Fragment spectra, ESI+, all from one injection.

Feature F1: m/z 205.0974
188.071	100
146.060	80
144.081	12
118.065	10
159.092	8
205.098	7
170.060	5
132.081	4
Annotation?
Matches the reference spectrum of Tryptophan. Formula C11H12N2O2, ion [M+H]+, structure NC(Cc1c[nH]c2ccccc12)C(=O)O. Alternative with the same formula: O=C(O)CNCc1c[nH]c2ccccc12. Class: Indoles and derivatives. Eluted at 2.5 min.
Annotated peaks: 118.065 = C8H8N+ (C3H5NO2 lost); 132.081 = C9H10N+ (C2H3NO2 lost); 144.081 = C10H10N+ (CH3NO2 lost); 146.060 = C9H8NO+ (C2H5NO lost); 159.092 = C10H11N2+ (CH2O2 lost); 170.060 = C11H8NO+ (H2O + NH3 lost); 188.071 = C11H10NO2+ (NH3 lost); 205.098 = C11H13N2O2+ (precursor)

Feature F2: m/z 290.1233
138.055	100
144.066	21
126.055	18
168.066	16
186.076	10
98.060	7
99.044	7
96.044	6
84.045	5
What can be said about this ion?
The ion is C12H20NO7+. Class: Organooxygen compounds. Eluted at 2.5 min.
Annotated peaks: 84.045 = C4H6NO+; 96.044 = C5H6NO+; 98.060 = C5H8NO+; 99.044 = C5H7O2+; 126.055 = C6H8NO2+; 138.055 = C7H8NO2+; 144.066 = C6H10NO3+; 168.066 = C8H10NO3+; 186.076 = C8H12NO4+

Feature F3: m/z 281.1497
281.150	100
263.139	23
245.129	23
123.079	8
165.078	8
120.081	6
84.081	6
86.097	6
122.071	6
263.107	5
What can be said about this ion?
The ion is C14H21N2O4+. Eluted at 2.5 min.
Annotated peaks: 84.081 = C5H10N+; 86.097 = C5H12N+; 120.081 = C8H10N+; 165.078 = C9H11NO2+•; 245.129 = C14H17N2O2+ (2 H2O lost); 263.139 = C14H19N2O3+ (H2O lost); 281.150 = C14H21N2O4+ (precursor)

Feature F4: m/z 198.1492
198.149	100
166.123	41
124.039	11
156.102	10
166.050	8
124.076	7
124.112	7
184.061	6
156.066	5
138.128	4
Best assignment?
The ion is C11H20NO2+. Eluted at 2.6 min.
Annotated peaks: 124.076 = C7H10NO+ (C4H10O lost); 124.112 = C8H14N+ (C3H6O2 lost); 138.128 = C9H16N+ (C2H4O2 lost); 156.102 = C8H14NO2+ (C3H6 lost); 166.123 = C10H16NO+ (CH4O lost); 198.149 = C11H20NO2+ (precursor)

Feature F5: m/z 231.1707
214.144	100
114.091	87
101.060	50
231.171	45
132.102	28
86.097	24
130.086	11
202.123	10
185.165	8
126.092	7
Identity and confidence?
Likely formula C11H22N2O3 ([M+H]+, ion C11H23N2O3+). Eluted at 2.7 min.
Annotated peaks: 86.097 = C5H12N+; 101.060 = C5H9O2+; 114.091 = C6H12NO+; 126.092 = C7H12NO+; 130.086 = C6H12NO2+; 132.102 = C6H14NO2+ (C5H9NO lost); 185.165 = C10H21N2O+ (CH2O2 lost); 214.144 = C11H20NO3+ (NH3 lost); 231.171 = C11H23N2O3+ (precursor)

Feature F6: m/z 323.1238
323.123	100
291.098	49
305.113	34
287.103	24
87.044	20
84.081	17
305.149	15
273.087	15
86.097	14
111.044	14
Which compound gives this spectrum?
The ion is C15H19N2O6+. Eluted at 2.7 min.
Annotated peaks: 84.081 = C5H10N+; 86.097 = C5H12N+; 87.044 = C4H7O2+; 111.044 = C6H7O2+; 273.087 = C14H13N2O4+ (CH6O2 lost); 287.103 = C15H15N2O4+ (2 H2O lost); 291.098 = C14H15N2O5+ (CH4O lost); 305.113 = C15H17N2O5+ (H2O lost); 323.123 = C15H19N2O6+ (precursor)

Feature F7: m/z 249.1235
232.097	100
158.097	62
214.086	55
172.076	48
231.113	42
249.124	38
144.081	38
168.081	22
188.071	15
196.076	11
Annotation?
Likely formula C13H16N2O3 ([M+H]+, ion C13H17N2O3+). Eluted at 2.7 min.
Possible structures for C13H16N2O3 [M+H]+ (probability): 2-amino-3-[2-(2-hydroxyethyl)-1H-indol-3-yl]propanoic acid, NC(Cc1c(CCO)[nH]c2ccccc12)C(=O)O 0.19; NC(CC12OCCC1Nc1ccccc12)C(=O)O 0.03; NC(CC12CCOC1Nc1ccccc12)C(=O)O 0.03; none of these 0.75
Annotated peaks: 144.081 = C10H10N+; 158.097 = C11H12N+ (C2H5NO3 lost); 168.081 = C12H10N+ (CH7NO3 lost); 172.076 = C11H10NO+ (C2H7NO2 lost); 188.071 = C11H10NO2+ (C2H7NO lost); 196.076 = C13H10NO+ (2 H2O + NH3 lost); 214.086 = C13H12NO2+ (H2O + NH3 lost); 231.113 = C13H15N2O2+ (H2O lost); 232.097 = C13H14NO3+ (NH3 lost); 249.124 = C13H17N2O3+ (precursor)

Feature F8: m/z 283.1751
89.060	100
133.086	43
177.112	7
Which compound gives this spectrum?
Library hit: Hexaethylene glycol; C12H26O7; [M+H]+; OCCOCCOCCOCCOCCOCCO. Eluted at 2.8 min.
Annotated peaks: 89.060 = C4H9O2+ (*CCOCCO); 133.086 = C6H13O3+ (*CCOCCOCCO); 177.112 = C8H17O4+ (*CCOCCOCCOCCO)

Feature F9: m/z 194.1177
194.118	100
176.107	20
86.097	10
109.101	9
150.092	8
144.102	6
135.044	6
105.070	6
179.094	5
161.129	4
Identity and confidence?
The ion is C11H16NO2+. Eluted at 2.8 min.
Annotated peaks: 86.097 = C5H12N+; 105.070 = C8H9+ (C3H7NO2 lost); 109.101 = C8H13+ (C3H3NO2 lost); 135.044 = C8H7O2+ (C3H9N lost); 144.102 = C7H14NO2+ (C4H2 lost); 150.092 = C9H12NO+ (C2H4O lost); 176.107 = C11H14NO+ (H2O lost); 179.094 = C10H13NO2+•; 194.118 = C11H16NO2+ (precursor)

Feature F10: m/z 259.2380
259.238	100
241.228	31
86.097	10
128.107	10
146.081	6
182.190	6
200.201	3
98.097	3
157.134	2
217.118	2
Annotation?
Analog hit: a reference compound | CC(=O)NCCCCCNC(C)CO | [M+H]+ | delta +56.0626 | +C4H8. Likely C14H30N2O2, observed as [M+H]+. Treat the relationship as a lead only. Eluted at 2.8 min.
Annotated peaks: 86.097 = C5H12N+; 128.107 = C7H14NO+; 182.190 = C12H24N+ (C2H7NO2 lost); 200.201 = C12H26NO+ (C2H5NO lost); 241.228 = C14H29N2O+ (H2O lost); 259.238 = C14H31N2O2+ (precursor)

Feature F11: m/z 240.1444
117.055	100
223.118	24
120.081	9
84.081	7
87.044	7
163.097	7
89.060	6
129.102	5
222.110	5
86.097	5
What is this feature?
The ion is C9H22NO6+. Class: Carboxylic acids and derivatives. Eluted at 2.9 min.
Annotated peaks: 87.044 = C4H7O2+; 89.060 = C4H9O2+; 117.055 = C5H9O3+; 163.097 = C7H15O4+ (C2H7NO2 lost); 223.118 = C9H19O6+ (NH3 lost)

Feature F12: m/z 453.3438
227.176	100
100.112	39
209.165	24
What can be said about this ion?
The ion is C24H45N4O4+. Eluted at 2.9 min.
Annotated peaks: 100.112 = C6H14N+; 209.165 = C12H21N2O+; 227.176 = C12H23N2O2+

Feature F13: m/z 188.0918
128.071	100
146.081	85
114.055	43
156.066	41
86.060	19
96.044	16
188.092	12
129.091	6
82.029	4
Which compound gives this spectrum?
Likely formula C8H13NO4 ([M+H]+, ion C8H14NO4+). Eluted at 2.9 min.
Possible structures for C8H13NO4 [M+H]+ (probability): methyl (2S,4R)-1-acetyl-4-hydroxypyrrolidine-2-carboxylate, COC(=O)C1CC(O)CN1C(C)=O 0.09; methyl (Z)-2-acetamido-4-methoxybut-2-enoate, COCC=C(NC(C)=O)C(=O)OC 0.06; none of these 0.85
Annotated peaks: 82.029 = C4H4NO+; 86.060 = C4H8NO+; 96.044 = C5H6NO+ (C3H8O3 lost); 114.055 = C5H8NO2+ (C3H6O2 lost); 128.071 = C6H10NO2+ (C2H4O2 lost); 129.091 = C7H13O2+ (CHNO2 lost); 146.081 = C6H12NO3+ (C2H2O lost); 156.066 = C7H10NO3+ (CH4O lost); 188.092 = C8H14NO4+ (precursor)

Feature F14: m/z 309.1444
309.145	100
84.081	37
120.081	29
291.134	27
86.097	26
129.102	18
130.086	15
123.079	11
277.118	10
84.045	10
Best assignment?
Likely formula C15H20N2O5 ([M+H]+, ion C15H21N2O5+). Eluted at 2.9 min.
Possible structures for C15H20N2O5 [M+H]+ (probability): NC(Cc1ccccc1)C(=O)NC(CCCC(=O)O)C(=O)O (in silico) 0.08; NCCCCC(NC(=O)Cc1ccc(C(=O)O)cc1)C(=O)O (in silico) 0.04; NCCCCC(NC(=O)C=Cc1ccc(O)c(O)c1)C(=O)O (in silico) 0.03; none of these 0.85
Annotated peaks: 84.045 = C4H6NO+; 84.081 = C5H10N+; 86.097 = C5H12N+; 120.081 = C8H10N+; 129.102 = C6H13N2O+; 130.086 = C6H12NO2+; 277.118 = C14H17N2O4+ (CH4O lost); 291.134 = C15H19N2O4+ (H2O lost); 309.145 = C15H21N2O5+ (precursor)

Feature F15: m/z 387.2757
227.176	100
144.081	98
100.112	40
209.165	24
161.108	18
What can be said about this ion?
Likely formula C22H34N4O2 ([M+H]+, ion C22H35N4O2+). Class: Indoles and derivatives. Eluted at 2.9 min.
Annotated peaks: 100.112 = C6H14N+; 144.081 = C10H10N+; 161.108 = C10H13N2+; 209.165 = C12H21N2O+; 227.176 = C12H23N2O2+

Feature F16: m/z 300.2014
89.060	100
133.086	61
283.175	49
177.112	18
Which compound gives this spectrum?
Hexaethylene glycol, OCCOCCOCCOCCOCCOCCO; C12H26O7, [M+NH4]+. No standard was run. Class: Organooxygen compounds. Eluted at 2.9 min.
Possible structures for C12H26O7 [M+NH4]+ (probability): Hexaethylene glycol, OCCOCCOCCOCCOCCOCCO 0.95; none of these 0.05
Annotated peaks: 89.060 = C4H9O2+ (*CCOCCO); 133.086 = C6H13O3+ (*CCOCCOCCO); 283.175 = C12H27O7+ (NH3 lost)

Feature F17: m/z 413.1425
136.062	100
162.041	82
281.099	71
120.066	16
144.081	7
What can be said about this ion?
C15H20N6O8, [M+H]+: N6-Threonylcarbamoyladenosine or an isomer (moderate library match). CC(O)C(NC(=O)Nc1ncnc2c1ncn2C1OC(CO)C(O)C1O)C(=O)O. Belongs to Purine nucleosides. Eluted at 3.0 min.
Annotated peaks: 120.066 = C4H10NO3+; 136.062 = C5H6N5+; 162.041 = C6H4N5O+; 281.099 = C10H13N6O4+

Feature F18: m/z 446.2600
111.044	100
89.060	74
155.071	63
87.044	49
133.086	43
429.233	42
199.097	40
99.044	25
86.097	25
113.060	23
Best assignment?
The ion is C18H40NO11+. Class: Organooxygen compounds. Eluted at 3.0 min.
Annotated peaks: 87.044 = C4H7O2+; 89.060 = C4H9O2+; 99.044 = C5H7O2+; 111.044 = C6H7O2+; 113.060 = C6H9O2+; 133.086 = C6H13O3+; 155.071 = C8H11O3+; 199.097 = C10H15O4+; 429.233 = C18H37O11+ (NH3 lost)

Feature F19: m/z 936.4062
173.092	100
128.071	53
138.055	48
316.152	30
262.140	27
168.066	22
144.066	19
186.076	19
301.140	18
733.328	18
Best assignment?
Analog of (NAG)(anNAM)-AemG (CC(=O)NC1C(OC2C3COC(O3)C(NC(C)=O)C2OC(C)C(=O)NC(C)C(=O)NC(CCC(=O)NC(CCCC(N)C(=O)O)C(=O)NCC(=O)O)C(=O)O)OC(CO)C(O)C1O); mass difference +28.0313, +C2H4. Formula C38H61N7O20, [M+H]+. Treat the relationship as a lead only. Eluted at 3.0 min.
Annotated peaks: 128.071 = C6H10NO2+; 138.055 = C7H8NO2+; 144.066 = C6H10NO3+; 168.066 = C8H10NO3+; 173.092 = C7H13N2O3+; 186.076 = C8H12NO4+

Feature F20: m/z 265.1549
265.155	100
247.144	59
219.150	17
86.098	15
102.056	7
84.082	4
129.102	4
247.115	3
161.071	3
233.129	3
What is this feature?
The ion is C14H21N2O3+. Eluted at 3.1 min.
Annotated peaks: 129.102 = C6H13N2O+; 161.071 = C9H9N2O+; 219.150 = C13H19N2O+ (CH2O2 lost); 233.129 = C13H17N2O2+ (CH4O lost); 247.144 = C14H19N2O2+ (H2O lost); 265.155 = C14H21N2O3+ (precursor)

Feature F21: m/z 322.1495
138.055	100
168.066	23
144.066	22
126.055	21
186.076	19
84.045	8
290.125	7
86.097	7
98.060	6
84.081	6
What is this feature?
Likely formula C13H23NO8 ([M+H]+, ion C13H24NO8+). Eluted at 3.1 min.
Possible structures for C13H23NO8 [M+H]+ (probability): COC(=O)C(C)OC1C(O)C(CO)OC(OC)C1NC(C)=O 0.30; CC(=O)NC1C(OCCCCC(=O)O)OC(CO)C(O)C1O 0.03; none of these 0.67
Annotated peaks: 84.045 = C4H6NO+; 84.081 = C5H10N+; 86.097 = C5H12N+; 98.060 = C5H8NO+; 126.055 = C6H8NO2+; 138.055 = C7H8NO2+; 144.066 = C6H10NO3+; 168.066 = C8H10NO3+; 186.076 = C8H12NO4+; 290.125 = C12H20NO7+ (CH4O lost)

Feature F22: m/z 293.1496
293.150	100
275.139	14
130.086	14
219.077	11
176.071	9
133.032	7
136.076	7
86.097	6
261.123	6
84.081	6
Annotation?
The ion is C15H21N2O4+. Eluted at 3.1 min.
Annotated peaks: 84.081 = C5H10N+; 86.097 = C5H12N+; 130.086 = C6H12NO2+; 136.076 = C8H10NO+; 176.071 = C10H10NO2+; 219.077 = C11H11N2O3+ (C4H10O lost); 261.123 = C14H17N2O3+ (CH4O lost); 275.139 = C15H19N2O3+ (H2O lost); 293.150 = C15H21N2O4+ (precursor)

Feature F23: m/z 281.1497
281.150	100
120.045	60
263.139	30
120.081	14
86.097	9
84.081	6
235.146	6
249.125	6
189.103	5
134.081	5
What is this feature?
Likely formula C14H20N2O4 ([M+H]+, ion C14H21N2O4+). Eluted at 3.1 min.
Annotated peaks: 84.081 = C5H10N+; 86.097 = C5H12N+; 120.045 = C7H6NO+; 120.081 = C8H10N+; 134.081 = C5H12NO3+; 189.103 = C11H13N2O+ (C3H8O3 lost); 263.139 = C14H19N2O3+ (H2O lost); 281.150 = C14H21N2O4+ (precursor)

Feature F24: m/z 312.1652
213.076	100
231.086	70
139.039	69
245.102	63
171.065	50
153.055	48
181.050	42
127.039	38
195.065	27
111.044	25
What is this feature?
The ion is C12H26NO8+. Eluted at 3.1 min.
Annotated peaks: 111.044 = C6H7O2+; 127.039 = C6H7O3+; 139.039 = C7H7O3+; 153.055 = C8H9O3+; 171.065 = C8H11O4+; 181.050 = C9H9O4+; 195.065 = C10H11O4+; 213.076 = C10H13O5+ (C2H13NO3 lost); 231.086 = C10H15O6+ (C2H11NO2 lost); 245.102 = C11H17O6+ (CH9NO2 lost)

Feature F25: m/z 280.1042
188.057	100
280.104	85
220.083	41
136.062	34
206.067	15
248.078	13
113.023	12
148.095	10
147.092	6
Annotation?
Likely formula C11H13N5O4 ([M+H]+, ion C11H14N5O4+). Class: Carboxylic acids and derivatives. Eluted at 3.2 min.
Possible structures for C11H13N5O4 [M+H]+ (probability): COC(=O)CC(Nc1ncnc2nc[nH]c12)C(=O)OC (in silico) 0.17; none of these 0.83
Annotated peaks: 113.023 = C5H5O3+; 136.062 = C5H6N5+; 147.092 = C9H11N2+; 188.057 = C8H6N5O+ (C3H8O3 lost); 206.067 = C8H8N5O2+ (C3H6O2 lost); 220.083 = C9H10N5O2+ (C2H4O2 lost); 248.078 = C10H10N5O3+ (CH4O lost); 280.104 = C11H14N5O4+ (precursor)

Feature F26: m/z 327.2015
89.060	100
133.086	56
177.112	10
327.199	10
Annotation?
heptaethylene glycol, OCCOCCOCCOCCOCCOCCOCCO; C14H30O8, [M+H]+. No standard was run. Eluted at 3.2 min.
Possible structures for C14H30O8 [M+H]+ (probability): heptaethylene glycol, OCCOCCOCCOCCOCCOCCOCCO 0.94; none of these 0.06
Annotated peaks: 89.060 = C4H9O2+ (*CCOCCO); 133.086 = C6H13O3+ (*CCOCCOCCO); 177.112 = C8H17O4+ (*CCOCCOCCOCCO); 327.199 = C14H31O8+ (precursor)

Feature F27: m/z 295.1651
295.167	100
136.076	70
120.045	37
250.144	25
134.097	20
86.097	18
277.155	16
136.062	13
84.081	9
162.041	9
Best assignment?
Likely formula C15H22N2O4 ([M+H]+, ion C15H23N2O4+). Class: Carboxylic acids and derivatives. Eluted at 3.2 min.
Annotated peaks: 84.081 = C5H10N+; 86.097 = C5H12N+; 120.045 = C7H6NO+; 134.097 = C9H12N+; 136.076 = C8H10NO+; 250.144 = C14H20NO3+ (CH3NO lost); 277.155 = C15H21N2O3+ (H2O lost); 295.167 = C15H23N2O4+ (precursor)

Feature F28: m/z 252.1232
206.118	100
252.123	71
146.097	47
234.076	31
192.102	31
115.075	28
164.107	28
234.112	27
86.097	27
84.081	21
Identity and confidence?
Likely formula C13H17NO4 ([M+H]+, ion C13H18NO4+). Class: Carboxylic acids and derivatives. Eluted at 3.2 min.
Annotated peaks: 84.081 = C5H10N+; 86.097 = C5H12N+; 115.075 = C6H11O2+; 146.097 = C10H12N+; 164.107 = C10H14NO+ (C3H4O3 lost); 192.102 = C11H14NO2+ (C2H4O2 lost); 206.118 = C12H16NO2+ (CH2O2 lost); 234.112 = C13H16NO3+ (H2O lost); 252.123 = C13H18NO4+ (precursor)

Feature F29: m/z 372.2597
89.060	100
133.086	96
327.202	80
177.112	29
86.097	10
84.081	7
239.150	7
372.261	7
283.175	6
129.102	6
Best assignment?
Likely formula C16H34O8 ([M+NH4]+, ion C16H38NO8+). Class: Organooxygen compounds. Eluted at 3.2 min.
Possible structures for C16H34O8 [M+NH4]+ (probability): CCOCCOCCOCCOCCOCCOCCOCCO 0.20; none of these 0.80
Annotated peaks: 89.060 = C4H9O2+; 133.086 = C6H13O3+; 177.112 = C8H17O4+; 239.150 = C10H23O6+; 283.175 = C12H27O7+ (C4H11NO lost); 327.202 = C14H31O8+ (C2H7N lost); 372.261 = C16H38NO8+ (precursor)

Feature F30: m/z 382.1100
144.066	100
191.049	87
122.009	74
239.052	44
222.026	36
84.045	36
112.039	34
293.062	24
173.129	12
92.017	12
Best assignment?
Likely formula C13H23N3O6S2 ([M+H]+, ion C13H24N3O6S2+). Class: Carboxylic acids and derivatives. Eluted at 3.3 min.
Annotated peaks: 84.045 = C4H6NO+; 92.017 = C2H6NOS+; 112.039 = C5H6NO2+; 144.066 = C6H10NO3+; 173.129 = C8H17N2O2+; 191.049 = C6H11N2O3S+; 222.026 = C7H12NO3S2+; 239.052 = C7H15N2O3S2+; 293.062 = C10H17N2O4S2+ (C3H7NO2 lost)

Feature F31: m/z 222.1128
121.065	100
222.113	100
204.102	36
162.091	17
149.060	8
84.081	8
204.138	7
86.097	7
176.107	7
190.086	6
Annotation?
The ion is C12H16NO3+. Eluted at 3.3 min.
Annotated peaks: 84.081 = C5H10N+; 86.097 = C5H12N+; 121.065 = C8H9O+; 149.060 = C9H9O2+ (C3H7NO lost); 162.091 = C10H12NO+ (C2H4O2 lost); 176.107 = C11H14NO+ (CH2O2 lost); 190.086 = C11H12NO2+ (CH4O lost); 204.102 = C12H14NO2+ (H2O lost); 222.113 = C12H16NO3+ (precursor)

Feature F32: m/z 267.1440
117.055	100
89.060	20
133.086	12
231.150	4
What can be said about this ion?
Likely formula C11H22O7 ([M+H]+, ion C11H23O7+). Eluted at 3.3 min.
Possible structures for C11H22O7 [M+H]+ (probability): COC(=O)COCCOCCOCCOCCO 0.37; none of these 0.63
Annotated peaks: 89.060 = C4H9O2+; 117.055 = C5H9O3+; 133.086 = C6H13O3+

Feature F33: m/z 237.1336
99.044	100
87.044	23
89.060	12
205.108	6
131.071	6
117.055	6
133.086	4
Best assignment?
The ion is C10H21O6+. Class: Carboxylic acids and derivatives. Eluted at 3.4 min.
Annotated peaks: 87.044 = C4H7O2+; 89.060 = C4H9O2+; 99.044 = C5H7O2+; 117.055 = C5H9O3+; 131.071 = C6H11O3+; 133.086 = C6H13O3+; 205.108 = C9H17O5+ (CH4O lost)

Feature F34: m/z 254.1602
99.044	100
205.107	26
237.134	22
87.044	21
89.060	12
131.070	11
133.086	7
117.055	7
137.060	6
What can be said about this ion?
The ion is C10H24NO6+. Eluted at 3.4 min.
Annotated peaks: 87.044 = C4H7O2+; 89.060 = C4H9O2+; 99.044 = C5H7O2+; 117.055 = C5H9O3+; 131.070 = C6H11O3+; 133.086 = C6H13O3+; 137.060 = C8H9O2+; 205.107 = C9H17O5+ (CH7NO lost); 237.134 = C10H21O6+ (NH3 lost)

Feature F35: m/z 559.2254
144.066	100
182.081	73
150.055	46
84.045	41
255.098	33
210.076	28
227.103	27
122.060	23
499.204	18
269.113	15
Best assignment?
Likely formula C23H34N4O12 ([M+H]+, ion C23H35N4O12+). Eluted at 3.4 min.
Annotated peaks: 84.045 = C4H6NO+; 122.060 = C7H8NO+; 144.066 = C6H10NO3+; 150.055 = C8H8NO2+; 182.081 = C9H12NO3+; 210.076 = C10H12NO4+; 227.103 = C10H15N2O4+; 255.098 = C11H15N2O5+; 269.113 = C12H17N2O5+; 499.204 = C21H31N4O10+ (C2H4O2 lost)

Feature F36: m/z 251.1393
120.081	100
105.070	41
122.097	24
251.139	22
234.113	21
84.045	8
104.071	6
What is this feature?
The ion is C13H19N2O3+. Class: Carboxylic acids and derivatives. Eluted at 3.4 min.
Annotated peaks: 84.045 = C4H6NO+; 104.071 = C4H10NO2+; 105.070 = C8H9+; 120.081 = C8H10N+; 122.097 = C8H12N+; 234.113 = C13H16NO3+ (NH3 lost); 251.139 = C13H19N2O3+ (precursor)

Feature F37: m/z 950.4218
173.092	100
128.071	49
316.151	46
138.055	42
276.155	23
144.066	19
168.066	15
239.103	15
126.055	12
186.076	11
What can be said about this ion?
Likely formula C39H63N7O20 ([M+H]+, ion C39H64N7O20+). Class: Carboxylic acids and derivatives. Eluted at 3.5 min.
Annotated peaks: 126.055 = C6H8NO2+; 128.071 = C6H10NO2+; 138.055 = C7H8NO2+; 144.066 = C6H10NO3+; 168.066 = C8H10NO3+; 173.092 = C7H13N2O3+; 186.076 = C8H12NO4+; 239.103 = C11H15N2O4+; 276.155 = C11H22N3O5+

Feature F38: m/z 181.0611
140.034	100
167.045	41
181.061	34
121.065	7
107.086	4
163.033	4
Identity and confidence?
The ion is C8H9N2O3+. Class: Pyridines and derivatives. Eluted at 3.5 min.
Annotated peaks: 140.034 = C6H6NO3+ (C2H3N lost); 167.045 = C7H7N2O3+ (CH2 lost); 181.061 = C8H9N2O3+ (precursor)

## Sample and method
Source given for the study: environmental samples
Acquired on: Q Exactive
Setting: coral reef, Moorea
Material: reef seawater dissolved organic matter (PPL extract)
Extract: solid-phase extraction (PPL)
Dataset: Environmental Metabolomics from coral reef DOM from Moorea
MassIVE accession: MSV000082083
